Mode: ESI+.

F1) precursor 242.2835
242.2857 100 <C16H36N+ precursor>,
184.9836 6,
184.8823 6,
142.1602 6 <C9H20N+>,
141.1638 7 <C10H21+>,
85.1016 5 <C6H13+>,
83.0862 4 <C6H11+>
What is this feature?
Ion formula C16H36N+; adduct and structure open. Class: Organonitrogen compounds. It comes off at 8.2 min.

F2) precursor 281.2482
263.2390 96 <C18H31O+>,
245.2271 100 <C18H29+>,
207.1732 23 <C14H23O+>,
179.1448 24,
175.1503 26,
151.1091 30,
139.1108 28 <C9H15O+>,
133.1017 28 <C10H13+>,
125.1345 49,
111.1172 82 <C8H15+>,
109.1016 39 <C8H13+>,
97.1012 81 <C7H13+>,
83.0870 56,
81.0703 27 <C6H9+>
Best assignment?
Ion formula C18H33O2+; adduct and structure open. Class: Fatty Acyls. It comes off at 7.2 min.

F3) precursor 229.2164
229.2158 100 <C14H29O2+ precursor>,
204.9650 4,
191.1749 5,
167.1413 4,
149.1295 3,
131.1074 3 <C7H15O2+>,
125.0951 4 <C8H13O+>,
103.0752 22 <C5H11O2+>,
97.1041 8,
97.0665 4,
95.0858 4 <C7H11+>,
89.0603 15,
85.1014 13 <C6H13+>,
83.0835 5
Identity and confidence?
Ion formula C14H29O2+; adduct and structure open. Class: Fatty Acyls. It comes off at 6.8 min.

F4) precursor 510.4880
494.4886 7,
493.4800 46,
492.4765 100 <C32H62NO2+>,
492.4170 12,
475.4776 12,
474.4742 19,
462.4628 7,
282.2767 9,
265.2736 15,
264.2699 68 <C18H34N+>,
254.2476 11 <C16H32NO+>,
237.2407 10,
236.2368 53 <C16H30N+>,
224.2414 8
Best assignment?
Level 3: Cer 32:1;O2 | C32H63NO3 | [M+H]+. It comes off at 9.2 min.

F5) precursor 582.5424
566.5488 12,
565.5460 34,
564.5352 100 <C36H70NO3+>,
546.5340 9,
342.7714 10,
282.2817 10,
265.2723 20,
264.2708 96 <C18H34N+>,
257.2049 7,
253.2691 9,
252.2704 20 <C17H34N+>,
117.0911 8 <C6H13O2+>,
102.8663 8,
80.9501 10
Annotation?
Ion C36H72NO4+, likely [M+H]+ of C36H71NO4; structure open. Class: Sphingolipids. It comes off at 8.7 min.

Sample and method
Organism: Homo sapiens
Mass spectrometer: impact
Study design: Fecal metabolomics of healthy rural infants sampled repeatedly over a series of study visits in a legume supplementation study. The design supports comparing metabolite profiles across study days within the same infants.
Time: day 18
Extract: ethanol-water (9:1)
Method: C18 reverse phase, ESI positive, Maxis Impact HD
Clinical group: healthy
Material: feces
Title: Malawi Legume Study
